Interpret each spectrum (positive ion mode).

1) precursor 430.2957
Strong | 76.0397 [C2H6NO2+] 319.2427 [C24H31+] 337.2530 [C24H33O+] 355.2637 [C24H35O2+] 412.2840 [C26H38NO3+] 430.2975 [C26H40NO4+ (precursor)]
Medium | 95.0860 [C7H11+] 178.0496 [C9H8NO3+] 213.1637 [C16H21+] 227.1791 [C17H23+]
ID: Composition C26H40NO4+; not identified further. Class: Steroids and steroid derivatives. Possibly formed in the source. It comes off at 6.2 min.

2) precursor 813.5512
Strong | 335.2367 [C24H31O+] 353.2473 [C24H33O2+] 371.2577 [C24H35O3+] 389.2682 [C24H37O4+]
Medium | 235.1475 [C18H19+] 245.1535 [C16H21O2+] 253.1586 [C18H21O+] 271.1690 [C18H23O2+] 307.2409 [C23H31+] 317.2258 [C24H29+]
ID: Composition C48H77O10+; not identified further. Class: Steroids and steroid derivatives. It comes off at 5.7 min.

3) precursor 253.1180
Strong | 86.0969 [C5H12N+] 207.1128 [C11H15N2O2+]
Medium | 140.0342 [C6H6NO3+] 151.0500 [C7H7N2O2+] 212.1471 253.1183 [C12H17N2O4+ (precursor)]
Weak | 109.1014 112.0398 139.0504 189.1637
ID: Likely formula C12H16N2O4 ([M+H]+, ion C12H17N2O4+). Class: Carboxylic acids and derivatives. It comes off at 5.8 min.
Chance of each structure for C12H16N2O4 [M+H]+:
CCC(C)C(NC(=O)c1ncccc1O)C(=O)O: 0.16
none of these: 0.84

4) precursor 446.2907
Strong | 147.1168 [C11H15+] 325.2523 [C23H33O+] 353.2472 [C24H33O2+] 371.2579 [C24H35O3+] 446.2905 [C26H40NO5+ (precursor)]
Medium | 76.0399 [C2H6NO2+] 145.1012 [C11H13+] 307.2421 [C23H31+] 335.2369 [C24H31O+] 428.2800 [C26H38NO4+]
ID: Composition C26H40NO5+; not identified further. Class: Steroids and steroid derivatives. It comes off at 5.9 min.

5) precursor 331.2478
Strong | 81.0706 [C6H9+] 85.1016 [C6H13+] 93.0705 [C7H9+] 95.0860 [C7H11+] 98.9846 113.0964 [C7H13O+] 121.1013 [C9H13+] 139.1117 [C9H15O+] 277.2156 [C18H29O2+] 295.2267 [C18H31O3+]
ID: Likely formula C18H34O5 ([M+H]+, ion C18H35O5+). It comes off at 6.1 min.

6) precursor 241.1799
Strong | 81.0704 [C6H9+] 95.0859 [C7H11+] 107.0859 [C8H11+] 121.1013 [C9H13+] 133.1012 163.1480 [C12H19+] 187.1481 [C14H19+] 205.1586 [C14H21O+] 223.1691 [C14H23O2+]
Medium | 97.0652 [C6H9O+]
ID: Composition C14H25O3+; not identified further. It comes off at 6.2 min.

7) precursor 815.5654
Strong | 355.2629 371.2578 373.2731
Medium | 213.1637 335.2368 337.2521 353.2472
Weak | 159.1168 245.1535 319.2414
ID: Unassigned. It comes off at 6.0 min.

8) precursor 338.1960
Strong | 130.0499 [C5H8NO3+]
Medium | 84.0449 [C4H6NO+] 93.0704 [C7H9+] 107.0859 [C8H11+] 149.1324 [C11H17+] 163.1480 [C12H19+] 191.1430 [C13H19O+] 338.1960 [C18H28NO5+ (precursor)]
Weak | 81.0705 [C6H9+] 123.1169 [C9H15+]
ID: Likely formula C18H27NO5 ([M+H]+, ion C18H28NO5+). It comes off at 5.6 min.

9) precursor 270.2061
Strong | 225.1485 [C13H21O3+] 270.2064 [C15H28NO3+ (precursor)]
Medium | 75.9031 133.0649 [C9H9O+] 157.9863 161.1321 [C12H17+] 189.1274 [C13H17O+] 197.1537 [C12H21O2+] 222.9674
Weak | 107.0865 [C8H11+]
ID: Composition C15H28NO3+; not identified further. It comes off at 5.6 min.

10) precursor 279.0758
Strong | 205.0759 [C14H9N2+] 233.0709 [C15H9N2O+] 251.0814 [C15H11N2O2+] 279.0758 [C16H11N2O3+ (precursor)]
Medium | 150.0915
Weak | 162.1357 183.0099 208.1415 213.9219 214.9222
ID: Likely formula C16H10N2O3 ([M+H]+, ion C16H11N2O3+). It comes off at 5.7 min.
Chance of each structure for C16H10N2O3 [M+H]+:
1-(furan-3-yl)-9H-pyrido[3,4-b]indole-3-carboxylic acid, O=C(O)c1cc2c([nH]c3ccccc32)c(-c2ccoc2)n1: 0.24
Dehydroxymethylflazine, O=C(O)c1cc2c([nH]c3ccccc32)c(-c2ccco2)n1: 0.23
O=C(O)C(=O)c1c[nH]c2c1ccc1c3ccccc3[nH]c12: 0.04
11-oxo-5,10-dihydroindolo[3,2-b]quinoline-9-carboxylic acid, O=C(O)c1cccc2c1[nH]c1c(=O)c3ccccc3[nH]c12: 0.03
none of these: 0.46

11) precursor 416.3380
Strong | 87.0446 [C4H7O2+] 174.1125 [C8H16NO3+] 269.2474 [C17H33O2+] 416.3363 [C23H46NO5+ (precursor)]
Medium | 88.0761 [C4H10NO+] 132.1019 [C6H14NO2+] 356.3162 [C21H42NO3+]
Weak | 95.0860 109.1017 311.2859
ID: Composition C23H46NO5+; not identified further. Class: Fatty Acyls. It comes off at 6.2 min.
Chance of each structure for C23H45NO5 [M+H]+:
CCCCCCCCCCCCCCC(=O)OCCN(CCO)CCOC(C)=O (in silico): 0.13
none of these: 0.87

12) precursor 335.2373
Strong | 209.1325 [C16H17+] 227.1429 [C16H19O+] 317.2269 [C24H29+] 335.2355 [C24H31O+ (precursor)]
Medium | 111.0917 137.0963 [C9H13O+] 155.1070 235.1497 253.1586 [C18H21O+] 317.0927
ID: Tentative composition C24H31O+. Possibly formed in the source. It comes off at 5.6 min.

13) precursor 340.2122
Strong | 111.0443 [C6H7O2+] 130.0499 [C5H8NO3+]
Medium | 83.0497 [C5H7O+] 84.0450 [C4H6NO+] 95.0860 [C7H11+] 109.1014 [C8H13+] 119.0856 [C9H11+] 133.1012 [C10H13+] 175.1479 [C13H19+] 193.1581 [C13H21O+]
ID: Composition C18H30NO5+; not identified further. It comes off at 5.9 min.

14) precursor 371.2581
Strong | 335.2368 [C24H31O+] 353.2473 [C24H33O2+] 371.2578 [C24H35O3+ (precursor)]
Medium | 95.0859 [C7H11+] 157.1010 [C12H13+] 197.1327 [C15H17+] 209.1326 [C16H17+] 211.1486 [C16H19+] 227.1429 [C16H19O+] 317.2264 [C24H29+]
ID: Composition C24H35O3+; not identified further. Class: Steroids and steroid derivatives. It comes off at 5.6 min.

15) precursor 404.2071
Strong | 91.0547 [C7H7+]
Medium | 105.0340 [C7H5O+] 107.0496 [C7H7O+] 111.0446 [C6H7O2+] 129.0548 [C6H9O3+] 136.0619 147.0654 [C6H11O4+] 253.1065 [C13H17O5+] 341.1386 [C20H21O5+] 359.1486 [C20H23O6+]
ID: Composition C22H30NO6+; not identified further. It comes off at 5.4 min.

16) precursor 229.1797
Strong | 95.0859 [C7H11+] 109.1014 [C8H13+] 119.0857 [C9H11+] 133.1012 [C10H13+] 175.1480 [C13H19+] 193.1586 [C13H21O+]
Medium | 83.0860 [C6H11+] 137.0960 147.1167 [C11H15+] 151.1480 [C11H19+]
ID: Level 3: related to the [M+H]+ ion of 3-hydroxylauric acid, CCCCCCCCCC(O)CC(=O)O, with +C (+12.0000 Da). (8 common, 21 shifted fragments) Likely C13H24O3, observed as [M+H]+. The formula is firmer than the structure. It comes off at 5.5 min.

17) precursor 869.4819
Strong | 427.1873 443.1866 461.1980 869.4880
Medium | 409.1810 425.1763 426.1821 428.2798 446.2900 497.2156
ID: No annotation. It comes off at 6.0 min.

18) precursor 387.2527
Strong | 351.2318 [C24H31O2+] 369.2423 [C24H33O3+]
Medium | 157.1012 [C12H13+] 209.1325 [C16H17+] 219.1742 227.1433 [C16H19O+] 243.1379 [C16H19O2+] 293.1895 [C21H25O+] 333.2211 [C24H29O+] 387.2540 [C24H35O4+ (precursor)]
ID: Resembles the [M+H-H2O]+ spectrum of Dehydrocholic acid (CC(CCC(=O)O)C1CCC2C3C(=O)CC4CC(=O)CCC4(C)C3CC(=O)C12C, m/z 385.2373); the precursor differs by +H2. (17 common, 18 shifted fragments) That gives C24H35O4+. Likely change: two more hydrogens (a reduced form). The formula is firmer than the structure. It comes off at 5.7 min.

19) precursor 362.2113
Strong | 344.2007 [C24H26NO+] 362.2111 [C24H28NO2+ (precursor)]
Medium | 274.1225 [C19H16NO+] 316.2050 [C23H26N+]
Weak | 173.0817 201.1021 232.1127 246.1287 259.0995 342.1851
ID: Tentative composition C24H28NO2+. It comes off at 5.4 min.

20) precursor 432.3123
Strong | 321.2574 [C24H33+] 339.2680 [C24H35O+] 414.3000 [C26H40NO3+]
Medium | 76.0399 [C2H6NO2+] 147.1167 [C11H15+] 158.0812 [C7H12NO3+] 161.1324 [C12H17+] 175.1480 [C13H19+] 201.1637 [C15H21+] 215.1792 [C16H23+]
ID: Composition C26H42NO4+; not identified further. Class: Steroids and steroid derivatives. It comes off at 6.1 min.

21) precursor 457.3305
Strong | 249.1481 [C15H21O3+] 439.3210 [C29H43O3+] 457.3296 [C29H45O4+ (precursor)]
Medium | 161.1323 [C12H17+] 163.1481 [C12H19+] 203.1428 [C14H19O+] 253.1947 [C19H25+] 299.2004 [C20H27O2+] 393.3151 [C28H41O+] 421.3095 [C29H41O2+]
ID: Composition C29H45O4+; not identified further. It comes off at 6.1 min.

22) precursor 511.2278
Strong | 127.0755 [C7H11O2+] 136.0393 [C7H6NO2+] 164.0341 [C8H6NO3+] 237.0868 [C11H13N2O4+] 265.0819 [C12H13N2O5+]
Medium | 102.0553 154.0495 [C7H8NO3+] 182.0452 [C8H8NO4+] 283.0919 [C12H15N2O6+] 412.2844
ID: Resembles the [M+H]+ spectrum of 2-ethyl-4-[(z)-2-[(3-formamido-2-hydroxybenzoyl)amino]but-2-enoyl]oxy-3-(2-methylbutanoyloxy)pentanoic acid (CC=C(NC(=O)c1cccc(NC=O)c1O)C(=O)OC(C)C(OC(=O)C(C)CC)C(CC)C(=O)O, m/z 493.2181); the precursor differs by +H2O. (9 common, 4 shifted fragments) Ion formula C24H35N2O10+. Likely change: water added: a hydrated form, or a less dehydrated ion of the same compound. The link is tentative. It comes off at 6.1 min.

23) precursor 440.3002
Strong | 333.2206 351.2320 [C24H31O2+] 369.2421 [C24H33O3+] 380.3313 387.2531 [C24H35O4+] 405.2636 [C24H37O5+]
Medium | 185.1331 [C14H17+] 207.0651 [C11H11O4+] 208.0696 245.1537
ID: Likely formula C24H38O6 ([M+NH4]+, ion C24H42NO6+). Class: Steroids and steroid derivatives. It comes off at 5.7 min.
Chance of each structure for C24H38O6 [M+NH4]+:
CC(CCC(=O)O)C1CCC2C3C(=O)C(O)C4CC(O)CCC4(C)C3CC(O)C12C: 0.07
CC(CCC(=O)O)C1CCC2C3C(O)CC4CC(O)CCC4(C)C3C(=O)C(O)C12C: 0.06
none of these: 0.87

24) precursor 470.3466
Strong | 163.1480 [C12H19+] 191.1429 [C13H19O+] 209.1534 [C13H21O2+] 227.1639 [C13H23O3+]
Medium | 93.0703 [C7H9+] 107.0858 [C8H11+] 123.1169 [C9H15+] 125.0598 [C7H9O2+] 149.1324 [C11H17+] 173.1324 [C13H17+]
ID: Likely formula C26H44O6 ([M+NH4]+, ion C26H48NO6+). It comes off at 5.3 min.

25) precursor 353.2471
Strong | 235.1480 [C18H19+] 245.1534 [C16H21O2+] 253.1584 [C18H21O+] 271.1689 [C18H23O2+] 297.1845 [C20H25O2+] 317.2262 [C24H29+] 335.2366 [C24H31O+] 353.2478 [C24H33O2+ (precursor)]
Medium | 143.0854 [C11H11+] 225.1636 [C17H21+]
ID: Composition C24H33O2+; not identified further. Class: Steroids and steroid derivatives. It comes off at 5.6 min.

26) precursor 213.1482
Strong | 95.0859 [C7H11+] 97.0652 [C6H9O+] 119.0857 [C9H11+] 133.1012 [C10H13+] 135.1168 [C10H15+] 137.0960 [C9H13O+] 149.1324 [C11H17+] 159.1167 [C12H15+] 177.1273 [C12H17O+] 195.1378 [C12H19O2+]
ID: Likely formula C12H20O3 ([M+H]+, ion C12H21O3+). It comes off at 5.4 min.

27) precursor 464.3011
Strong | 317.2259 [C24H29+] 335.2366 [C24H31O+] 410.2686 [C26H36NO3+] 428.2793 [C26H38NO4+]
Medium | 158.0811 [C7H12NO3+] 209.1324 [C16H17+] 227.1428 [C16H19O+] 235.1479 [C18H19+] 253.1584 [C18H21O+] 353.2472 [C24H33O2+]
ID: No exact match. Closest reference: glycocholic acid, CC(CCC(=O)NCC(=O)O)C1CCC2C3C(O)CC4CC(O)CCC4(C)C3CC(O)C12C ([M+H]+ 466.3163), shifted by -2.0157 (-H2). (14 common, 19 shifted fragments) Ion C26H42NO6+, neutral C26H41NO6. Probably two fewer hydrogens (one more ring or double bond); the site is not known. The formula is firmer than the structure. It comes off at 5.4 min.

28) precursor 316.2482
Strong | 210.2216 [C14H28N+] 252.2321 [C16H30NO+] 256.2269 [C15H30NO2+] 298.2378 [C17H32NO3+]
Medium | 81.0704 [C6H9+] 95.0859 [C7H11+] 97.1016 [C7H13+] 109.1015 [C8H13+] 123.1169 [C9H15+] 193.1950 [C14H25+]
ID: Composition C17H34NO4+; not identified further. Class: Carboxylic acids and derivatives. It comes off at 5.8 min.

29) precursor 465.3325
Strong | 337.2523 [C24H33O+] 412.2844 [C26H38NO3+] 430.2950 [C26H40NO4+]
Medium | 76.0399 [C2H6NO2+] 158.0811 [C7H12NO3+] 213.1637 [C16H21+] 227.1791 [C17H23+] 319.2417 [C24H31+] 355.2628 [C24H35O2+] 448.3055 [C26H42NO5+]
ID: Composition C26H45N2O5+; not identified further. Class: Steroids and steroid derivatives. It comes off at 6.1 min.

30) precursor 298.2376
Strong | 210.2216 [C14H28N+] 252.2323 [C16H30NO+] 256.2271 [C15H30NO2+]
Medium | 81.0704 [C6H9+] 95.0860 [C7H11+] 97.1015 [C7H13+] 111.1172 [C8H15+] 123.1170 [C9H15+] 193.1947 [C14H25+] 298.2381 [C17H32NO3+ (precursor)]
ID: Composition C17H32NO3+; not identified further. Class: Carboxylic acids and derivatives. Possibly an in-source product of scan 28. It comes off at 5.8 min.

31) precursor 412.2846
Strong | 132.1020 [C6H14NO2+] 307.2630 [C20H35O2+]
Medium | 81.0705 [C6H9+] 88.0762 [C4H10NO+] 95.0860 [C7H11+] 114.0916 [C6H12NO+] 337.2523 [C24H33O+] 412.2824 [C26H38NO3+ (precursor)]
Weak | 109.1015 [C8H13+] 150.1125 [C6H16NO3+]
ID: Tentative composition C26H38NO3+. Possibly formed in the source. May be an in-source fragment of scan 29. It comes off at 6.2 min.

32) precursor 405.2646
Strong | 243.1378 [C16H19O2+] 351.2315 [C24H31O2+] 369.2423 [C24H33O3+]
Medium | 209.1324 [C16H17+] 272.1733 298.1523 305.2259 [C23H29+] 323.2368 [C23H31O+] 333.2210 [C24H29O+] 387.2531 [C24H35O4+]
ID: Composition C24H37O5+; not identified further. Class: Steroids and steroid derivatives. It comes off at 5.7 min.

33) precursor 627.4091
Strong | 83.0609 [C4H7N2+] 84.0450 [C4H6NO+] 240.0977 [C10H14N3O4+] 241.0819 [C10H13N2O5+] 242.2478 [C15H32NO+] 257.1243 258.1083 [C10H16N3O5+] 275.1349 [C10H19N4O5+]
Medium | 129.0660 [C5H9N2O2+] 353.2800 [C20H37N2O3+]
ID: Likely formula C30H54N6O8 ([M+H]+, ion C30H55N6O8+). Class: Polypeptides. It comes off at 6.3 min.

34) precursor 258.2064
Strong | 81.0704 [C6H9+] 95.0859 [C7H11+] 121.1014 [C9H13+] 133.1013 [C10H13+] 163.1482 [C12H19+] 187.1481 [C14H19+] 205.1587 [C14H21O+] 223.1691 [C14H23O2+]
Medium | 107.0859 [C8H11+] 109.1015 [C8H13+]
ID: Composition C14H28NO3+; not identified further. It comes off at 6.2 min.

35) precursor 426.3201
Strong | 355.2624 [C24H35O2+] 373.2732 [C24H37O3+]
Medium | 101.0583 147.1169 [C11H15+] 159.1167 [C12H15+] 161.1323 [C12H17+] 211.1479 [C16H19+] 247.1689 319.2415 337.2524 [C24H33O+]
ID: Neutral formula C24H40O5 ([M+NH4]+); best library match cholic acid, SMILES CC(CCC(=O)O)C1CCC2C3C(O)CC4CC(O)CCC4(C)C3CC(O)C12C. A positional isomer or stereoisomer could give the same spectrum. Class: Steroids and steroid derivatives. It comes off at 5.5 min.

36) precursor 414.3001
Strong | 321.2575 [C24H33+] 339.2681 [C24H35O+] 414.2989 [C26H40NO3+ (precursor)]
Medium | 76.0399 [C2H6NO2+] 135.1168 [C10H15+] 158.0811 [C7H12NO3+] 161.1325 [C12H17+] 211.1480 [C16H19+] 215.1793 [C16H23+] 229.1589 [C16H21O+]
ID: Composition C26H40NO3+; not identified further. Class: Steroids and steroid derivatives. Possibly formed in the source. It comes off at 6.1 min.

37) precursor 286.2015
Strong | 107.0495 [C7H7O+] 245.1147
Medium | 120.0811 163.1328 [C8H19O3+] 245.1320
Weak | 89.0601 107.0704 [C4H11O3+] 109.1014 152.0531 269.1743
ID: Likely formula C15H24O4 ([M+NH4]+, ion C15H28NO4+). It comes off at 5.9 min.

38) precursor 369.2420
Strong | 351.2317 [C24H31O2+] 369.2419 [C24H33O3+ (precursor)]
Medium | 157.1011 [C12H13+] 197.1320 [C15H17+] 209.1329 [C16H17+] 227.1426 [C16H19O+] 243.1377 [C16H19O2+] 281.1906 [C20H25O+] 293.1901 [C21H25O+] 333.2208 [C24H29O+]
ID: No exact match. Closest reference: Dehydrocholic acid, CC(CCC(=O)O)C1CCC2C3C(=O)CC4CC(=O)CCC4(C)C3CC(=O)C12C ([M+H-H2O]+ 385.2373), shifted by -15.9949 (-O). (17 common, 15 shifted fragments) That gives C24H33O3+. Treat the relationship as a lead only. Possibly an in-source product of scan 32. It comes off at 5.7 min.

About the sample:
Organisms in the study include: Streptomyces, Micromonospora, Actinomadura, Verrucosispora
Mass spectrometer: Q Exactive
Method: Q Exactive, C18, positive mode
Time: 7 days
Medium: medium A1
Extract: ethyl acetate
Material: bacterial culture crude extract
Strain: PTE-049
Data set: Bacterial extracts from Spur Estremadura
